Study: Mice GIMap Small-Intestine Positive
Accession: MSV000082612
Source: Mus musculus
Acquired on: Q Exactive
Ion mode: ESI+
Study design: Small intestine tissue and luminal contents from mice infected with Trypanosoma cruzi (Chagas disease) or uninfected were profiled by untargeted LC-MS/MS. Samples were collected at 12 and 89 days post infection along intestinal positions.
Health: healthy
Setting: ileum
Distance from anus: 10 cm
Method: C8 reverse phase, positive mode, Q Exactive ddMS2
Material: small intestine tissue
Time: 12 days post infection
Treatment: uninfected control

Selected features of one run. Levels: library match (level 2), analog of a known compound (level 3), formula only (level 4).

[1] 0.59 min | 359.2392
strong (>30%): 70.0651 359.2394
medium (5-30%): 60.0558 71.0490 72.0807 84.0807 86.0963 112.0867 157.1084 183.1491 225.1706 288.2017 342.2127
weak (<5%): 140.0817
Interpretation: C15H31N6O4+; most likely C15H30N6O4 as [M+H]+. No structure assigned. Likely class: Polypeptides.
Candidates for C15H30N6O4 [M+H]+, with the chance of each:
0.16 Arg-Leu-Ala, CC(C)CC(NC(=O)C(N)CCCN=C(N)N)C(=O)NC(C)C(=O)O
0.09 Arg-Ile-Ala, CCC(C)C(NC(=O)C(N)CCCN=C(N)N)C(=O)NC(C)C(=O)O
0.75 none of these

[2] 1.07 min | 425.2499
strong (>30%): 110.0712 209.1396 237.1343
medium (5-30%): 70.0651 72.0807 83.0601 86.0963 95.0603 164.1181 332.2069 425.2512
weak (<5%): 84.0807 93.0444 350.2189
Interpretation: C19H33N6O5+; most likely C19H32N6O5 as [M+H]+. No structure assigned. Likely class: Polypeptides.
Candidates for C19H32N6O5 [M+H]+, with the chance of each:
0.14 CC(C)CC(NC(=O)C(NC(=O)C(N)Cc1cnc[nH]1)C(C)C)C(=O)NCC(=O)O (in silico)
0.05 CCC(C)C(NC(=O)C(NC(=O)C(N)Cc1cnc[nH]1)C(C)C)C(=O)NCC(=O)O (in silico)
0.81 none of these

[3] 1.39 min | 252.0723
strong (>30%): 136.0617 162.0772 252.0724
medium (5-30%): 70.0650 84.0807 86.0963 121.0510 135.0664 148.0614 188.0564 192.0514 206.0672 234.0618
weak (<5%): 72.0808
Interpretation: Ion formula C9H10N5O4+; adduct and structure open.

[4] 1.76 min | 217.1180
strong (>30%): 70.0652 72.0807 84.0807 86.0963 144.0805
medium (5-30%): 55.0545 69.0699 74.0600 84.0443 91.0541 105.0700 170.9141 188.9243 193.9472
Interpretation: Ion formula C9H17N2O4+; adduct and structure open.

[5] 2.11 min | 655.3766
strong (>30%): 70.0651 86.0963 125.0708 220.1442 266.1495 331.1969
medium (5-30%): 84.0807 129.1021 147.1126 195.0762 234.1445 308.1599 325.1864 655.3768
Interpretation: C29H51N8O9+; most likely C29H50N8O9 as [M+H]+. No structure assigned.

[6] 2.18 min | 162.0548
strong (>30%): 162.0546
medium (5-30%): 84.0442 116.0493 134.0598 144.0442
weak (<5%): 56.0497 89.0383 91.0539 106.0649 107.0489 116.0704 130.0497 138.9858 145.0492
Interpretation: C9H8NO2+; most likely C9H7NO2 as [M+H]+. No structure assigned.
Candidates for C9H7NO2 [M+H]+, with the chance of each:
0.07 2,8-Quinolinediol, O=c1ccc2cccc(O)c2[nH]1
0.07 Quinoline-4,8-diol, Oc1ccnc2c(O)cccc12
0.04 3-hydroxy-1H-quinolin-2-one, O=c1[nH]c2ccccc2cc1O
0.04 4,6-Dihydroxyquinoline, O=c1cc[nH]c2ccc(O)cc12
0.03 1,5-isoquinolinediol, O=c1[nH]ccc2c(O)cccc12
0.75 none of these

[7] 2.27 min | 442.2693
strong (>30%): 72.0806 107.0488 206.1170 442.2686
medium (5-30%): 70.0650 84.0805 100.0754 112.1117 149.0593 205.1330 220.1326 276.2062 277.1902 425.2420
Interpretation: C25H36N3O4+; most likely C25H35N3O4 as [M+H]+. No structure assigned.
Candidates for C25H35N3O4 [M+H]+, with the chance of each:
0.17 NCCCCN(CCCNC(=O)CCc1ccc(O)cc1)C(=O)CCc1ccc(O)cc1 (in silico)
0.03 O=C(CCc1ccc(O)cc1)NCCCCNCCCNC(=O)CCc1ccc(O)cc1 (in silico)
0.80 none of these

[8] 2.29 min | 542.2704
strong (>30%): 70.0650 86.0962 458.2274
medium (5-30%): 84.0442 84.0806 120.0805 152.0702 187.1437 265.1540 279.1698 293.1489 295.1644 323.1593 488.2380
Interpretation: C25H40N3O10+; most likely C25H39N3O10 as [M+H]+. No structure assigned.
Candidates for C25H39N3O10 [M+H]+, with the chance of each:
0.17 CCC(C)C(NC(=O)C(NCC(=O)C(O)C(O)C(O)CO)C(C)O)C(=O)NC(Cc1ccccc1)C(=O)O (in silico)
0.83 none of these

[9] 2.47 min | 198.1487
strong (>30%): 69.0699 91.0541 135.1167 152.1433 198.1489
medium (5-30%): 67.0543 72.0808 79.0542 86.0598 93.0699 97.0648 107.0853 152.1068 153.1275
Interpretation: Ion formula C11H20NO2+; adduct and structure open.

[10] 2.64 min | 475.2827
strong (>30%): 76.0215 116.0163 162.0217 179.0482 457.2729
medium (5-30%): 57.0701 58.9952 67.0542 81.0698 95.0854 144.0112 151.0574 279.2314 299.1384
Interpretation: Best ion formula, uncertain: C23H43N2O6S+. Likely class: Carboxylic acids and derivatives.

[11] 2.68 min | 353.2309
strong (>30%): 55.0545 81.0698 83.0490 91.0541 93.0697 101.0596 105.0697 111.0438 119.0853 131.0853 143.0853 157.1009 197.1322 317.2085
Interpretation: Level 3: related to the [M+H]+ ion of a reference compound, CCC=CCC(O)C=CC1C(O)CC2OC(=CCCCC(=O)O)CC21, with +H2 (+2.0157 Da). Formula C20H32O5, [M+H]+. Treat the relationship as a lead only.

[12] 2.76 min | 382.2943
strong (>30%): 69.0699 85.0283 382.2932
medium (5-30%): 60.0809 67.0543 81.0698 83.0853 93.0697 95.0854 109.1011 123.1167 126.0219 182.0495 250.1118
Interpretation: Ion formula C22H40NO4+; adduct and structure open.

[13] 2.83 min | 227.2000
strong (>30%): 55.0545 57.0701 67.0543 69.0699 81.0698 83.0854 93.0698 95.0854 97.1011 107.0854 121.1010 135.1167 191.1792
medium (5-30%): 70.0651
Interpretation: [M+H]+ of FA 14:1, C14H26O2; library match, given at the level the spectrum supports.

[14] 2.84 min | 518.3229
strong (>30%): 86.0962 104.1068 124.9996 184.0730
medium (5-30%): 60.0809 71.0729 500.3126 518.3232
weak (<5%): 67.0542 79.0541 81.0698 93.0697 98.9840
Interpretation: Ion formula C24H50NNaO7P+; adduct and structure open. Another ion of the same compound would help confirm this.

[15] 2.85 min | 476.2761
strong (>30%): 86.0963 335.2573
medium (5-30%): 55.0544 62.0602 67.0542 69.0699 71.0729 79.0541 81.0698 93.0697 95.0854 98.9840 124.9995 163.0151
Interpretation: Ion formula C23H43NO7P+; adduct and structure open.

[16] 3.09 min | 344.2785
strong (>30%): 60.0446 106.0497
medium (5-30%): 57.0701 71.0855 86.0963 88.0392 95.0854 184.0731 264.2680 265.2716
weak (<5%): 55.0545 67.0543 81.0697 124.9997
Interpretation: [M+H]+ of Ser-C16:0 (C19H37NO4); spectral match. CCCCCCCCCCCCCCCC(=O)NC(CO)C(=O)O Chain, branch and double-bond positions are not determined.

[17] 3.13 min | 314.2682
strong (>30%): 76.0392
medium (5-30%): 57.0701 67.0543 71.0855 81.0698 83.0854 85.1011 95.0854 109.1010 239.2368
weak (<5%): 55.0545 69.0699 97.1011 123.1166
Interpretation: Level 2: N-palmitoylglycine | C18H35NO3 | [M+H]+ | C(CCCCCCCCCCCCCC)C(=O)NCC(=O)O Chain, branch and double-bond positions are not determined.

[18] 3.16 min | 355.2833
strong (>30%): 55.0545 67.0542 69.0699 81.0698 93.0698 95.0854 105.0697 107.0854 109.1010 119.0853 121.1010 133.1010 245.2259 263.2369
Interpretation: Ion formula C21H39O4+; adduct and structure open.

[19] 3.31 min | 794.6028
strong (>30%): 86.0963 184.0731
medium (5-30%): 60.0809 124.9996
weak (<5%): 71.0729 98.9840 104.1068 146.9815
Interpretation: C46H85NO7P+; most likely C46H84NO7P as [M+H]+. No structure assigned. Likely class: Glycerophospholipids.

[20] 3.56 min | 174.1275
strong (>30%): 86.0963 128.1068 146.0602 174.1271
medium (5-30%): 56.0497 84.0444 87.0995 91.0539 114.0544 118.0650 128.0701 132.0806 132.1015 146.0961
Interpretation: Ion formula C12H16N+; adduct and structure open.
